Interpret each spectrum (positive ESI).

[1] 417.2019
Very strong, >50%: 236.1275
Strong, 15-50%: 123.0435; 165.0547 [C9H9O3+]; 237.1317; 253.1547 [C13H21N2O3+]
Medium, 4-15%: 124.0466; 254.1564; 417.1990 [C22H29N2O6+ (precursor)]
Weak, <4%: 110.0727; 120.0791; 129.1030; 136.0763; 137.0587; 166.0551; 188.0706; 195.0908; 235.1439; 238.1290
-> Ion C22H29N2O6+, likely [M+H]+ of C22H28N2O6; structure open. Estimated probability 0.95. Eluted at 3.6 min.
Possible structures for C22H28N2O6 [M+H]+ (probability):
- O=C(CCc1ccc(O)c(O)c1)NCCCCNC(=O)CCc1ccc(O)c(O)c1 (in silico) (0.21)
- O=C(CCc1ccc(O)cc1O)NCCCCNC(=O)CCc1ccc(O)cc1O (0.04)
- other (0.75)

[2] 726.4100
Very strong, >50%: 197.1284; 227.1043 [C11H11N6+]; 296.2001; 326.1772 [C18H21FN5+]; 455.2677; 475.2232
Strong, 15-50%: 150.0588; 166.0861; 180.1005; 198.1289; 199.1073; 217.1321; 228.1097; 229.1584; 325.1582; 343.1665 [C20H19N6+]; 395.2625; 396.2729
-> Ion C40H50F2N9O2+; neutral C40H49F2N9O2, RDBE 20; structure open. Eluted at 5.9 min.

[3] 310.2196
Very strong, >50%: 105.0344 [C7H5O+]; 219.1182; 223.1135 [C16H15O+ loss of C5H13N]; 265.1613
Strong, 15-50%: 117.0709 [C9H9+]; 159.1181 [C12H15+]; 195.1183 [C15H15+]; 204.0948; 205.1017; 218.1102; 266.1642
Medium, 4-15%: 105.0705 [C8H9+]; 106.0376; 129.0706 [C10H9+]; 167.0868 [C13H11+]; 220.1221; 224.1179; 247.1498 [C19H19+ loss of C2H9NO]
-> Composition C21H28NO+; not identified further. Estimated probability 1.00. Eluted at 6.1 min.

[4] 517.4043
Very strong, >50%: 517.4050 [C31H53N2O4+ (precursor)]
Strong, 15-50%: 128.1077 [C7H14NO+]; 145.1348 [C7H17N2O+]
Medium, 4-15%: 146.1394; 310.1794; 499.3911 [C31H51N2O3+ loss of H2O]; 515.3852
Weak, <4%: 109.1012 [C8H13+]; 110.0740; 121.0998; 169.1102; 201.1639 [C15H21+]; 224.1081 [C15H14NO+]; 268.1759; 290.1655; 311.1870; 355.2673; 500.3947
-> Composition C31H53N2O4+; not identified further. Estimated probability 0.96. Eluted at 6.3 min.
Possible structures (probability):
- CC(=O)NCCCCCNC(=O)CCC(C)C1CCC2C3C(O)CC4CC(=O)CCC4(C)C3CCC12C as [M+H]+ (in silico) (0.05)
- CC(=O)NCCCCCNC(=O)CCC(C)C1CCC2C3C(O)C(O)C4CC(O)CCC4(C)C3CCC12C as [M+H-H2O]+ (in silico) (0.05)
- CC(=O)NCCCCCNC(=O)CCC(C)C1CCC2C3CCC4CC(O)CCC4(C)C3CC(=O)C12C as [M+H]+ (in silico) (0.03)
- other (0.87)

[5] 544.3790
Very strong, >50%: 508.3553 [C31H46N3O3+ loss of 2 H2O]; 526.3681 [C31H48N3O4+ loss of H2O]; 544.3780 [C31H50N3O5+ (precursor)]
Strong, 15-50%: 509.3608; 527.3735
Medium, 4-15%: 170.0931 [C7H12N3O2+]; 464.3639 [C30H46N3O+ loss of CH4O4]; 528.3719
Weak, <4%: 109.0757 [C6H9N2+]; 120.0815; 126.1048; 153.0632; 166.0898; 180.1046; 180.1362; 343.1682; 385.1470; 510.3667
-> Ion C31H50N3O5+, likely [M+H]+ of C31H49N3O5; structure open. Estimated probability 0.96. Eluted at 6.4 min.
Possible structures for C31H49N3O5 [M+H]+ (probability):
- CC(CCC(=O)O)C1CCC2C3C(O)CC4CC(NC(Cc5cncn5C)C(=O)O)CCC4(C)C3CCC12C (0.19)
- CC(CCC(=O)NC(Cc1cncn1C)C(=O)O)C1CCC2C3CCC4CC(O)CCC4(C)C3CC(O)C12C (in silico) (0.10)
- CC(CCC(=O)NC(Cc1cncn1C)C(=O)O)C1CCC2C3C(O)CC4CC(O)CCC4(C)C3CCC12C (in silico) (0.07)
- other (0.64)

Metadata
Listed for the study as a whole: Homo sapiens, Rattus norvegicus
Mass spectrometer: maXis
Preparation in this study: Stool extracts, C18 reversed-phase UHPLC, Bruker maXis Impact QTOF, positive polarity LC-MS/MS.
Material: stool
Method: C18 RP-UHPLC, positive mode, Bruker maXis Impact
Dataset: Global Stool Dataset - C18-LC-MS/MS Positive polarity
Keywords: Stool
